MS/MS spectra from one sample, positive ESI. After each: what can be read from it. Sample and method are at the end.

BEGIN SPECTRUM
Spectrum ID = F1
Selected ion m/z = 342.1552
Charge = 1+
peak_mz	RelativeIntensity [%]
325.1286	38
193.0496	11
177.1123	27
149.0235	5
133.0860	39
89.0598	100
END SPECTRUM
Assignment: Ion C16H24NO7+, likely [M+NH4]+ of C16H20O7; structure open. Class: Benzene and substituted derivatives. Retention 6.6 min.
Possible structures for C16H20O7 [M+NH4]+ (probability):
  O=C1OCCOCCOCCOCCOC(=O)c2cccc1c2 (0.25)
  O=C1OCCOCCOCCOCCOC(=O)c2ccccc21 (0.24)
  other (0.51)
Assigned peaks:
  89.0598 C4H9O2+
  133.0860 C6H13O3+
  149.0235 C8H5O3+
  177.1123 C8H17O4+
  193.0496 C10H9O4+
  325.1286 C16H21O7+ loss of NH3

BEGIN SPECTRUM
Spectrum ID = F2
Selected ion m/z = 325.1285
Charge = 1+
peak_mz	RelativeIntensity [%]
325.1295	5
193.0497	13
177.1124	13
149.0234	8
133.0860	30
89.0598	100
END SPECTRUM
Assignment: Composition C16H21O7+; not identified further. Class: Benzene and substituted derivatives. Retention 6.6 min.
Assigned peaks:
  89.0598 C4H9O2+
  133.0860 C6H13O3+
  149.0234 C8H5O3+
  177.1124 C8H17O4+
  193.0497 C10H9O4+
  325.1295 precursor

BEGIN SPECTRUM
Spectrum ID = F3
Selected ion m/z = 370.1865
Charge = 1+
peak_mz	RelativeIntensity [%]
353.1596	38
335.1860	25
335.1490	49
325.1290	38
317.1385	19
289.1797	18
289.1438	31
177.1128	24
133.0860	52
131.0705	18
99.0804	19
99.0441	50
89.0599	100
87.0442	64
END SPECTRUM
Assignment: Ion C18H28NO7+, likely [M+NH4]+ of C18H24O7; structure open. Retention 6.6 min.
Assigned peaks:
  87.0442 C4H7O2+
  89.0599 C4H9O2+
  99.0441 C5H7O2+
  99.0804 C6H11O+
  131.0705 C6H11O3+
  133.0860 C6H13O3+
  177.1128 C8H17O4+
  289.1438 C17H21O4+ loss of CH7NO3
  317.1385 C18H21O5+ loss of 2 H2O + NH3
  325.1290 C16H21O7+ loss of C2H7N
  335.1490 C18H23O6+ loss of H2O + NH3
  353.1596 C18H25O7+ loss of NH3

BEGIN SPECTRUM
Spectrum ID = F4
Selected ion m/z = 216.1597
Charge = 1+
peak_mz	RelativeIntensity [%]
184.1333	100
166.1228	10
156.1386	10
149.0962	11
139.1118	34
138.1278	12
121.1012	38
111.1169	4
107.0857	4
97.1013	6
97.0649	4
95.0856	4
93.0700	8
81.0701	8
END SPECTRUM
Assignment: Ion C11H22NO3+, likely [M+H]+ of C11H21NO3; structure open. Class: Fatty Acyls. Retention 6.6 min.
Assigned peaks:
  81.0701 C6H9+
  93.0700 C7H9+
  95.0856 C7H11+
  97.0649 C6H9O+
  97.1013 C7H13+
  107.0857 C8H11+
  111.1169 C8H15+
  121.1012 C9H13+ loss of C2H9NO3
  138.1278 C9H16N+ loss of C2H6O3
  139.1118 C9H15O+ loss of C2H7NO2
  149.0962 C10H13O+ loss of CH9NO2
  156.1386 C9H18NO+ loss of C2H4O2
  166.1228 C10H16NO+ loss of CH6O2
  184.1333 C10H18NO2+ loss of CH4O

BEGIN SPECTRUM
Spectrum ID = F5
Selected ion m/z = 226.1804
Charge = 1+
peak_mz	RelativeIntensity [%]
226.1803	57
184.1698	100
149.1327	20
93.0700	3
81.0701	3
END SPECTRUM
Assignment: Composition C13H24NO2+; not identified further. Retention 6.7 min.
Possible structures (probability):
  11-acetamidoundecanoic acid, CC(=O)NCCCCCCCCCCC(=O)O as [M+H-H2O]+ (0.42)
  1-acetyl-azacyclododecan-2-one, CC(=O)N1CCCCCCCCCCC1=O as [M+H]+ (0.04)
  other (0.54)
Assigned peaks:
  149.1327 C11H17+ loss of C2H7NO2
  184.1698 C11H22NO+ loss of C2H2O
  226.1803 precursor

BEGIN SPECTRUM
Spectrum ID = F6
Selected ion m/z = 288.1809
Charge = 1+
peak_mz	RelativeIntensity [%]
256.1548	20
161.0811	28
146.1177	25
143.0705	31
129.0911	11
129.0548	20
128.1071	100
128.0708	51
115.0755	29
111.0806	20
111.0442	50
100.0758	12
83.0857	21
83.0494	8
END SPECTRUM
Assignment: Composition C14H26NO5+; not identified further. Retention 6.7 min.
Assigned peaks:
  83.0494 C5H7O+
  83.0857 C6H11+
  100.0758 C5H10NO+
  111.0442 C6H7O2+
  111.0806 C7H11O+
  115.0755 C6H11O2+
  128.0708 C6H10NO2+
  128.1071 C7H14NO+
  129.0548 C6H9O3+
  129.0911 C7H13O2+
  143.0705 C7H11O3+
  146.1177 C7H16NO2+
  161.0811 C7H13O4+
  256.1548 C13H22NO4+ loss of CH4O

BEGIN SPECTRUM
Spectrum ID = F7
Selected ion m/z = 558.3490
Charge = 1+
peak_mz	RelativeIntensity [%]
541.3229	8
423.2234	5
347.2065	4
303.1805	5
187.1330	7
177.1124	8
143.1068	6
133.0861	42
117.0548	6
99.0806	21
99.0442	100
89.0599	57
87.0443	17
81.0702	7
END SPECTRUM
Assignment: Ion C25H52NO12+, likely [M+NH4]+ of C25H48O12; structure open. Retention 6.7 min.
Assigned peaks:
  81.0702 C6H9+
  87.0443 C4H7O2+
  89.0599 C4H9O2+
  99.0442 C5H7O2+
  99.0806 C6H11O+
  117.0548 C5H9O3+
  133.0861 C6H13O3+
  143.1068 C8H15O2+
  177.1124 C8H17O4+
  187.1330 C10H19O3+
  303.1805 C15H27O6+
  541.3229 C25H49O12+ loss of NH3

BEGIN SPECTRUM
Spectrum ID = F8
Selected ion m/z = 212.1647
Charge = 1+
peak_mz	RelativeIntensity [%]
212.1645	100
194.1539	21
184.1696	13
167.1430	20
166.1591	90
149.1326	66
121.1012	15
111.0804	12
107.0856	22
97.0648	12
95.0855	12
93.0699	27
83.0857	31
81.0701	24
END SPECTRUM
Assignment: Composition C12H22NO2+; not identified further. Retention 6.7 min.
Assigned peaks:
  81.0701 C6H9+
  83.0857 C6H11+
  93.0699 C7H9+
  95.0855 C7H11+
  97.0648 C6H9O+
  107.0856 C8H11+
  111.0804 C7H11O+
  121.1012 C9H13+ loss of C3H9NO2
  149.1326 C11H17+ loss of CH5NO2
  166.1591 C11H20N+ loss of CH2O2
  167.1430 C11H19O+ loss of CH3NO
  184.1696 C11H22NO+ loss of CO
  194.1539 C12H20NO+ loss of H2O
  212.1645 precursor

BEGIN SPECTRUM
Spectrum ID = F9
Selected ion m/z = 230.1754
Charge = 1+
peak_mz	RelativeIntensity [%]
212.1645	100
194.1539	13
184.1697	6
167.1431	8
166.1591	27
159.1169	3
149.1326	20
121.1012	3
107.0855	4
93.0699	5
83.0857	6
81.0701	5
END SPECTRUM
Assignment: Ion C12H24NO3+, likely [M+H]+ of C12H23NO3; structure open. Class: Fatty Acyls. Retention 6.7 min.
Possible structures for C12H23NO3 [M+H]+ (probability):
  12-amino-12-oxododecanoic acid, NC(=O)CCCCCCCCCCC(=O)O (in silico) (0.21)
  other (0.79)
Assigned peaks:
  81.0701 C6H9+
  83.0857 C6H11+
  93.0699 C7H9+
  107.0855 C8H11+
  149.1326 C11H17+ loss of CH7NO3
  166.1591 C11H20N+ loss of CH2O2 + H2O
  167.1431 C11H19O+ loss of CH5NO2
  184.1697 C11H22NO+ loss of CH2O2
  194.1539 C12H20NO+ loss of 2 H2O
  212.1645 C12H22NO2+ loss of H2O

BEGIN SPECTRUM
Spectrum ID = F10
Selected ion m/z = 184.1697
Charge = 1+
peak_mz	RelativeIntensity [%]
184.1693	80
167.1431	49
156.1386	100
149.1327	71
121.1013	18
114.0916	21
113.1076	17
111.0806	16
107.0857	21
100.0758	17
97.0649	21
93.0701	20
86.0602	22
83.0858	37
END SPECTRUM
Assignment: Composition C11H22NO+; not identified further. May be an in-source fragment. Retention 6.7 min.
Assigned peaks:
  83.0858 C6H11+
  86.0602 C4H8NO+ loss of C7H14
  93.0701 C7H9+ loss of C4H13NO
  97.0649 C6H9O+ loss of C5H13N
  100.0758 C5H10NO+ loss of C6H12
  107.0857 C8H11+ loss of C3H11NO
  111.0806 C7H11O+ loss of C4H11N
  114.0916 C6H12NO+ loss of C5H10
  121.1013 C9H13+ loss of C2H9NO
  149.1327 C11H17+ loss of H2O + NH3
  156.1386 C9H18NO+ loss of C2H4
  167.1431 C11H19O+ loss of NH3
  184.1693 precursor

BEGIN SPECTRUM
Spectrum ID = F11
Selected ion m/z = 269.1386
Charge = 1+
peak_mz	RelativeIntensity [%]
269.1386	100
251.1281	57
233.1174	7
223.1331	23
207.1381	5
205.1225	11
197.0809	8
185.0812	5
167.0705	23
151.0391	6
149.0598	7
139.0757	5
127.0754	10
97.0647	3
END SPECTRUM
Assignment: Ion C14H21O5+, likely [M+H]+ of C14H20O5; structure open. Retention 6.7 min.
Assigned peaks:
  97.0647 C6H9O+
  127.0754 C7H11O2+
  139.0757 C8H11O2+
  149.0598 C9H9O2+
  151.0391 C8H7O3+
  167.0705 C9H11O3+
  185.0812 C9H13O4+ loss of C5H8O
  197.0809 C10H13O4+ loss of C4H8O
  205.1225 C13H17O2+ loss of CH2O2 + H2O
  207.1381 C13H19O2+ loss of CH2O3
  223.1331 C13H19O3+ loss of CH2O2
  233.1174 C14H17O3+ loss of 2 H2O
  251.1281 C14H19O4+ loss of H2O
  269.1386 precursor

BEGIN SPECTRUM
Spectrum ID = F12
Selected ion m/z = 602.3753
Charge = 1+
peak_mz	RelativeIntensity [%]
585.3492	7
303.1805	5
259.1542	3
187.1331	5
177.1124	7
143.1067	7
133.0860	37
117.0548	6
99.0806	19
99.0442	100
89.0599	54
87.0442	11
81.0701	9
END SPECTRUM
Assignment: Ion C27H56NO13+, likely [M+NH4]+ of C27H52O13; structure open. Retention 6.7 min.
Assigned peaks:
  81.0701 C6H9+
  87.0442 C4H7O2+
  89.0599 C4H9O2+
  99.0442 C5H7O2+
  99.0806 C6H11O+
  117.0548 C5H9O3+
  133.0860 C6H13O3+
  143.1067 C8H15O2+
  177.1124 C8H17O4+
  187.1331 C10H19O3+
  303.1805 C15H27O6+
  585.3492 C27H53O13+ loss of NH3

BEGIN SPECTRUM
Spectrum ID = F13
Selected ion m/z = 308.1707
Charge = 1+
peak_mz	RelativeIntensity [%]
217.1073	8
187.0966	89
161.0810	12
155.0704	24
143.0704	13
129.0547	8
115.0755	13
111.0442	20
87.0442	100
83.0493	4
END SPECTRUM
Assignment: Ion C13H26NO7+, likely [M+NH4]+ of C13H22O7; structure open. Retention 6.8 min.
Possible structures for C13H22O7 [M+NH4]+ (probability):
  COC(=O)CCCCC(=O)OCCOCCOC(C)=O (in silico) (0.11)
  other (0.89)
Assigned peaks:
  87.0442 C4H7O2+
  111.0442 C6H7O2+
  115.0755 C6H11O2+
  129.0547 C6H9O3+
  143.0704 C7H11O3+
  155.0704 C8H11O3+
  161.0810 C7H13O4+
  187.0966 C9H15O4+
  217.1073 C10H17O5+ loss of C3H9NO2

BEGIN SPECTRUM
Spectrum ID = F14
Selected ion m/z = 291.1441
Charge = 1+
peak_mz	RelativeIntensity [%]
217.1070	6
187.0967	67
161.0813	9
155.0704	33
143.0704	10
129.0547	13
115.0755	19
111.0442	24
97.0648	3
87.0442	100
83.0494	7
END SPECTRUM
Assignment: Ion C13H23O7+, likely [M+H]+ of C13H22O7; structure open. Retention 6.8 min.
Assigned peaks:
  83.0494 C5H7O+
  87.0442 C4H7O2+
  111.0442 C6H7O2+
  115.0755 C6H11O2+
  129.0547 C6H9O3+
  143.0704 C7H11O3+
  155.0704 C8H11O3+
  161.0813 C7H13O4+
  187.0967 C9H15O4+
  217.1070 C10H17O5+ loss of C3H6O2

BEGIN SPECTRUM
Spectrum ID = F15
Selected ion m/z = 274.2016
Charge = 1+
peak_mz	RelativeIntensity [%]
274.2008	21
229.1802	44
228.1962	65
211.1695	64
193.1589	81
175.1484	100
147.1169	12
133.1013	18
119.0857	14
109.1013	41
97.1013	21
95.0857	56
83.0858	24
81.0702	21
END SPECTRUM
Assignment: Composition C14H28NO4+; not identified further. Retention 6.8 min.
Assigned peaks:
  81.0702 C6H9+
  83.0858 C6H11+
  95.0857 C7H11+
  97.1013 C7H13+
  109.1013 C8H13+
  119.0857 C9H11+
  133.1013 C10H13+
  147.1169 C11H15+
  175.1484 C13H19+ loss of CH9NO4
  193.1589 C13H21O+ loss of CH7NO3
  211.1695 C13H23O2+ loss of CH5NO2
  228.1962 C13H26NO2+ loss of CH2O2
  229.1802 C13H25O3+ loss of CH3NO
  274.2008 precursor

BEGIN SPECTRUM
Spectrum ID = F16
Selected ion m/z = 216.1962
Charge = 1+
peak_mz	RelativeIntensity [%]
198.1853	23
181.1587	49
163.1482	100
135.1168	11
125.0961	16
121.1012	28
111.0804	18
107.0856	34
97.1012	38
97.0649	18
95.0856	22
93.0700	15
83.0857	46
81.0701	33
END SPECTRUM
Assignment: Composition C12H26NO2+; not identified further. Retention 6.8 min.
Assigned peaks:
  81.0701 C6H9+
  83.0857 C6H11+
  93.0700 C7H9+
  95.0856 C7H11+
  97.0649 C6H9O+
  97.1012 C7H13+
  107.0856 C8H11+
  111.0804 C7H11O+
  121.1012 C9H13+ loss of C3H13NO2
  135.1168 C10H15+ loss of C2H11NO2
  163.1482 C12H19+ loss of 2 H2O + NH3
  181.1587 C12H21O+ loss of H2O + NH3
  198.1853 C12H24NO+ loss of H2O

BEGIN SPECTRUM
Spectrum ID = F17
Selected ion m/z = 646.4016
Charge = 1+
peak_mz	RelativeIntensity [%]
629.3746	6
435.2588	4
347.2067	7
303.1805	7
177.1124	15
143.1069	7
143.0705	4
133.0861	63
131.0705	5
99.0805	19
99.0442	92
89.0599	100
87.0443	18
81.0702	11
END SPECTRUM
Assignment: Ion C29H60NO14+, likely [M+NH4]+ of C29H56O14; structure open. Class: Carboxylic acids and derivatives. Retention 6.8 min.
Possible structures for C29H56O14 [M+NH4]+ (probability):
  C#CCOCCOCCOCCOCCOCCOCCOCCOCCOCCOCCOCCOCCOCCO (0.21)
  other (0.79)
Assigned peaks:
  81.0702 C6H9+
  87.0443 C4H7O2+
  89.0599 C4H9O2+
  99.0442 C5H7O2+
  99.0805 C6H11O+
  131.0705 C6H11O3+
  133.0861 C6H13O3+
  143.0705 C7H11O3+
  143.1069 C8H15O2+
  177.1124 C8H17O4+
  303.1805 C15H27O6+
  347.2067 C17H31O7+
  629.3746 C29H57O14+ loss of NH3

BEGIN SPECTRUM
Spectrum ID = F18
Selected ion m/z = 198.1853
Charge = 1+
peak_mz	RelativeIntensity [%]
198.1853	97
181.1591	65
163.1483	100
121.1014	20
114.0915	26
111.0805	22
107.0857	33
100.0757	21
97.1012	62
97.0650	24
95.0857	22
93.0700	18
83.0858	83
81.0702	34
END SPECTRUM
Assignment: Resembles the [M+H-H2O]+ spectrum of 3-hydroxylauric acid (CCCCCCCCCC(O)CC(=O)O, m/z 199.1693); the precursor differs by +HN -O. That gives C12H24NO+. Probably O replaced by NH (such as acid to amide); the site is not known. May be an in-source fragment of F16. Retention 6.9 min.
Assigned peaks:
  81.0702 C6H9+
  83.0858 C6H11+
  93.0700 C7H9+
  95.0857 C7H11+
  97.0650 C6H9O+
  97.1012 C7H13+
  100.0757 C5H10NO+ loss of C7H14
  107.0857 C8H11+ loss of C4H13NO
  111.0805 C7H11O+ loss of C5H13N
  114.0915 C6H12NO+ loss of C6H12
  121.1014 C9H13+ loss of C3H11NO
  163.1483 C12H19+ loss of H2O + NH3
  181.1591 C12H21O+ loss of NH3
  198.1853 precursor

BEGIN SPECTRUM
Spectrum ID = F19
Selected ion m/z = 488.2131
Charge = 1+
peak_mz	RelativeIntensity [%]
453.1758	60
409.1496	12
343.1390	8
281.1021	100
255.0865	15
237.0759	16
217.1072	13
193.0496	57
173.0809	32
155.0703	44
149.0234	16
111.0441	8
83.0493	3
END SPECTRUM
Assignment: Ion C22H34NO11+, likely [M+NH4]+ of C22H30O11; structure open. Retention 6.9 min.
Assigned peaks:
  111.0441 C6H7O2+
  149.0234 C8H5O3+
  155.0703 C8H11O3+
  173.0809 C8H13O4+
  193.0496 C10H9O4+
  217.1072 C10H17O5+
  237.0759 C12H13O5+
  255.0865 C12H15O6+
  281.1021 C14H17O6+
  343.1390 C16H23O8+
  409.1496 C20H25O9+ loss of C2H9NO2
  453.1758 C22H29O10+ loss of H2O + NH3

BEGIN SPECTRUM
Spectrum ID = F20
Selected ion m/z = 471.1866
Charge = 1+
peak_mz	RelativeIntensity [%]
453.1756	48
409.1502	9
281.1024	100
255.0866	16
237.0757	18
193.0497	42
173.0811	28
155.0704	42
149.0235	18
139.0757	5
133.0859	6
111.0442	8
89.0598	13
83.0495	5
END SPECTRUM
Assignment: Best ion formula, uncertain: C22H31O11+. Retention 6.9 min.
Assigned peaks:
  83.0495 C5H7O+
  89.0598 C4H9O2+
  111.0442 C6H7O2+
  133.0859 C6H13O3+
  139.0757 C8H11O2+
  149.0235 C8H5O3+
  155.0704 C8H11O3+
  173.0811 C8H13O4+
  193.0497 C10H9O4+
  237.0757 C12H13O5+
  255.0866 C12H15O6+
  281.1024 C14H17O6+
  409.1502 C20H25O9+ loss of C2H6O2
  453.1756 C22H29O10+ loss of H2O

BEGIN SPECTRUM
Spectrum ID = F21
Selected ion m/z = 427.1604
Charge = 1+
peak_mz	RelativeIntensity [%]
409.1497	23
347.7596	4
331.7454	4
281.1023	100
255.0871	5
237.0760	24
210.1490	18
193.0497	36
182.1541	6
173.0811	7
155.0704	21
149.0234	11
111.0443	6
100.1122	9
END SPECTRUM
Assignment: Composition C20H27O10+; not identified further. Retention 6.9 min.
Assigned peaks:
  111.0443 C6H7O2+
  149.0234 C8H5O3+
  155.0704 C8H11O3+
  173.0811 C8H13O4+
  193.0497 C10H9O4+
  237.0760 C12H13O5+
  255.0871 C12H15O6+
  281.1023 C14H17O6+
  409.1497 C20H25O9+ loss of H2O

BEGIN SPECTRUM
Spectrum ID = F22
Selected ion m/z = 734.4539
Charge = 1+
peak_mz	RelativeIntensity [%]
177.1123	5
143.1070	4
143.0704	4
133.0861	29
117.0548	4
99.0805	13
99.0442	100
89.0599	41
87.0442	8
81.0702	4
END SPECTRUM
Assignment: Ion C33H68NO16+, likely [M+NH4]+ of C33H64O16; structure open. Retention 6.9 min.
Assigned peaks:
  87.0442 C4H7O2+
  89.0599 C4H9O2+
  99.0442 C5H7O2+
  99.0805 C6H11O+
  133.0861 C6H13O3+
  177.1123 C8H17O4+

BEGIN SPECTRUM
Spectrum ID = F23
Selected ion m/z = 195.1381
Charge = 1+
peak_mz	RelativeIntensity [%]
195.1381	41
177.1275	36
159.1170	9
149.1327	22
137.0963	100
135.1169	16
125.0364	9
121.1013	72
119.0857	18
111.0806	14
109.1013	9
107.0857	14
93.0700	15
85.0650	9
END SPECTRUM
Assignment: Composition C12H19O2+; not identified further. Retention 7.0 min.
Assigned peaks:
  85.0650 C5H9O+
  93.0700 C7H9+
  107.0857 C8H11+ loss of C4H8O2
  109.1013 C8H13+ loss of C4H6O2
  111.0806 C7H11O+ loss of C5H8O
  119.0857 C9H11+ loss of C3H8O2
  121.1013 C9H13+ loss of C3H6O2
  135.1169 C10H15+ loss of C2H4O2
  137.0963 C9H13O+ loss of C3H6O
  149.1327 C11H17+ loss of CH2O2
  159.1170 C12H15+ loss of 2 H2O
  177.1275 C12H17O+ loss of H2O
  195.1381 precursor

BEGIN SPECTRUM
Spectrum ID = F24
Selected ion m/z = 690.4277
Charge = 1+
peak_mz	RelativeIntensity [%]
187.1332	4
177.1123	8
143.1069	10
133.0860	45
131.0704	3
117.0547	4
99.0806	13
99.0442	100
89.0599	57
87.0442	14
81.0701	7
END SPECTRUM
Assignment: Ion C31H64NO15+, likely [M+NH4]+ of C31H60O15; structure open. Class: Organooxygen compounds. Retention 7.0 min.
Possible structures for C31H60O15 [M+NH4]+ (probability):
  C#CCOCCOCCOCCOCCOCCOCCOCCOCCOCCOCCOCCOCCOCCOCCO (0.19)
  C=CC(=O)OCCOCCOCCOCCOCCOCCOCCOCCOCCOCCOCCOCCOCCOCC (0.06)
  other (0.75)
Assigned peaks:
  81.0701 C6H9+
  87.0442 C4H7O2+
  89.0599 C4H9O2+
  99.0442 C5H7O2+
  99.0806 C6H11O+
  117.0547 C5H9O3+
  133.0860 C6H13O3+
  143.1069 C8H15O2+
  177.1123 C8H17O4+

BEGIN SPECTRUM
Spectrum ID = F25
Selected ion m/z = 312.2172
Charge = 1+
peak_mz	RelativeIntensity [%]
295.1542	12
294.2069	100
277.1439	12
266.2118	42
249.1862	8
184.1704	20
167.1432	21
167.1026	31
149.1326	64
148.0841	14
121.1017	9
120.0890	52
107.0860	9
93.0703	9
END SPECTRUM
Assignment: Composition C17H30NO4+; not identified further. Retention 7.0 min.
Assigned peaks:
  93.0703 C7H9+
  107.0860 C8H11+
  121.1017 C9H13+
  149.1326 C11H17+
  167.1432 C11H19O+
  184.1704 C11H22NO+
  249.1862 C16H25O2+ loss of CH5NO2
  266.2118 C16H28NO2+ loss of CH2O2
  294.2069 C17H28NO3+ loss of H2O

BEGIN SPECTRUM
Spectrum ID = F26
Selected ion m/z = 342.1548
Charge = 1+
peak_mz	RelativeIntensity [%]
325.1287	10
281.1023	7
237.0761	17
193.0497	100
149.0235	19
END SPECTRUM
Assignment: Ion C16H24NO7+, likely [M+NH4]+ of C16H20O7; structure open. Retention 7.0 min.
Possible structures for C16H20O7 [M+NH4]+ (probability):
  O=C1OCCOCCOCCOCCOC(=O)c2cccc1c2 (0.27)
  O=C1OCCOCCOCCOCCOC(=O)c2ccccc21 (0.08)
  O=C1OCCOCCOCCOCCOC(=O)c2ccc1cc2 (0.04)
  other (0.61)
Assigned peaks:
  149.0235 C8H5O3+
  193.0497 C10H9O4+
  237.0761 C12H13O5+
  281.1023 C14H17O6+ loss of C2H7NO
  325.1287 C16H21O7+ loss of NH3

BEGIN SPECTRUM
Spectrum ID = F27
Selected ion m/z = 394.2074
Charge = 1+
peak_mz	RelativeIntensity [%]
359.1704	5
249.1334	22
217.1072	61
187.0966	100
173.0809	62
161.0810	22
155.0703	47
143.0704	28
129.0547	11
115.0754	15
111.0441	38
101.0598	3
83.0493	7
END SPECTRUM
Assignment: Ion C17H32NO9+, likely [M+NH4]+ of C17H28O9; structure open. Class: Carboxylic acids and derivatives. Retention 7.1 min.
Possible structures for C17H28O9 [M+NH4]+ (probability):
  COC(=O)CCCCC(=O)OCCOCCOC(=O)CCCCC(=O)O (in silico) (0.14)
  other (0.86)
Assigned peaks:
  83.0493 C5H7O+
  111.0441 C6H7O2+
  115.0754 C6H11O2+
  129.0547 C6H9O3+
  143.0704 C7H11O3+
  155.0703 C8H11O3+
  161.0810 C7H13O4+
  173.0809 C8H13O4+
  187.0966 C9H15O4+
  217.1072 C10H17O5+
  249.1334 C11H21O6+
  359.1704 C17H27O8+ loss of H2O + NH3

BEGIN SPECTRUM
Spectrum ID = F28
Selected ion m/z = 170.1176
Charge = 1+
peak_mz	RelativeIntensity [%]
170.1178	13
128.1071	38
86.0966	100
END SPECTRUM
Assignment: Composition C9H16NO2+; not identified further. May be an in-source fragment. Retention 7.1 min.
Assigned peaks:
  86.0966 C5H12N+ loss of C4H4O2
  128.1071 C7H14NO+ loss of C2H2O
  170.1178 precursor

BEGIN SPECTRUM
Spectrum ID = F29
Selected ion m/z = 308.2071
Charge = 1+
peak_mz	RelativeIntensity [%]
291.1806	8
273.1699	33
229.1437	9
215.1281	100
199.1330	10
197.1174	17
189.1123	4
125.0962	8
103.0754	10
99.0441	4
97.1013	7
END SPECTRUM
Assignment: Ion C14H30NO6+, likely [M+NH4]+ of C14H26O6; structure open. Class: Hydroxy acids and derivatives. Retention 7.1 min.
Possible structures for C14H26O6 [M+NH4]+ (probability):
  COCCOCCOC(=O)CCCCCCCC(=O)O (in silico) (0.13)
  other (0.87)
Assigned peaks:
  97.1013 C7H13+
  103.0754 C5H11O2+
  125.0962 C8H13O+
  189.1123 C9H17O4+
  197.1174 C11H17O3+
  199.1330 C11H19O3+
  215.1281 C11H19O4+ loss of C3H11NO2
  229.1437 C12H21O4+ loss of C2H9NO2
  273.1699 C14H25O5+ loss of H2O + NH3
  291.1806 C14H27O6+ loss of NH3

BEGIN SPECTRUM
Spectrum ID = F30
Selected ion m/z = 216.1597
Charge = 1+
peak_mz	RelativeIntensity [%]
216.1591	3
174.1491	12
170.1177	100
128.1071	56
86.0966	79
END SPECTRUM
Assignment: C11H21NO3, seen as [M+H]+; assigned to Ethyl 3-(N-butylacetamido)propionate, CCCCN(CCC(=O)OCC)C(C)=O. Class: Carboxylic acids and derivatives. Retention 7.1 min.
Possible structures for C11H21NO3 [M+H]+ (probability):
  Ethyl 3-(N-butylacetamido)propionate, CCCCN(CCC(=O)OCC)C(C)=O (0.96)
  other (0.04)
Assigned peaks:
  86.0966 C5H12N+
  128.1071 C7H14NO+ loss of C4H8O2
  170.1177 C9H16NO2+ loss of C2H6O
  174.1491 C9H20NO2+ loss of C2H2O
  216.1591 precursor

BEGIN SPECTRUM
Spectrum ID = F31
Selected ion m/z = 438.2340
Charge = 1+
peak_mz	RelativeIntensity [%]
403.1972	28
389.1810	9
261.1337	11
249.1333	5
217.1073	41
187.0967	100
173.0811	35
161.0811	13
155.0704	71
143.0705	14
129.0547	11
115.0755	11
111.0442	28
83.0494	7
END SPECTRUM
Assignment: Ion C19H36NO10+, likely [M+NH4]+ of C19H32O10; structure open. Class: Carboxylic acids and derivatives. Retention 7.2 min.
Assigned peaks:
  83.0494 C5H7O+
  111.0442 C6H7O2+
  115.0755 C6H11O2+
  129.0547 C6H9O3+
  143.0705 C7H11O3+
  155.0704 C8H11O3+
  161.0811 C7H13O4+
  173.0811 C8H13O4+
  187.0967 C9H15O4+
  217.1073 C10H17O5+
  249.1333 C11H21O6+
  261.1337 C12H21O6+
  389.1810 C18H29O9+ loss of CH7NO
  403.1972 C19H31O9+ loss of H2O + NH3

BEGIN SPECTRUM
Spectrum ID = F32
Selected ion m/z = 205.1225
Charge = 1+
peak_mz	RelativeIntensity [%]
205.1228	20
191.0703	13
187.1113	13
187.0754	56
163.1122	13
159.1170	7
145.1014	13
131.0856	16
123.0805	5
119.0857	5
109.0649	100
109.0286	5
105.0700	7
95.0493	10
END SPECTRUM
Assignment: Composition C13H17O2+; not identified further. Retention 7.2 min.
Assigned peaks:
  95.0493 C6H7O+
  105.0700 C8H9+
  109.0286 C6H5O2+ loss of C7H12
  109.0649 C7H9O+ loss of C6H8O
  119.0857 C9H11+ loss of C4H6O2
  123.0805 C8H11O+ loss of C5H6O
  131.0856 C10H11+ loss of C3H6O2
  145.1014 C11H13+ loss of C2H4O2
  159.1170 C12H15+ loss of CH2O2
  163.1122 C11H15O+ loss of C2H2O
  187.1113 C13H15O+ loss of H2O
  205.1228 precursor

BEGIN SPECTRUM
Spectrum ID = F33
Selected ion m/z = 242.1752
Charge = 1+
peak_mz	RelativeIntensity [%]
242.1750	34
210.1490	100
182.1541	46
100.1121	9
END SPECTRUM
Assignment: Ion C13H24NO3+, likely [M+H]+ of C13H23NO3; structure open. Retention 7.3 min.
Assigned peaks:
  100.1121 C6H14N+
  182.1541 C11H20NO+ loss of C2H4O2
  210.1490 C12H20NO2+ loss of CH4O
  242.1750 precursor

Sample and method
Mass spectrometer: Q Exactive
Run type: blank
Dataset: Moorea2021 Diel PearlJam Recharge
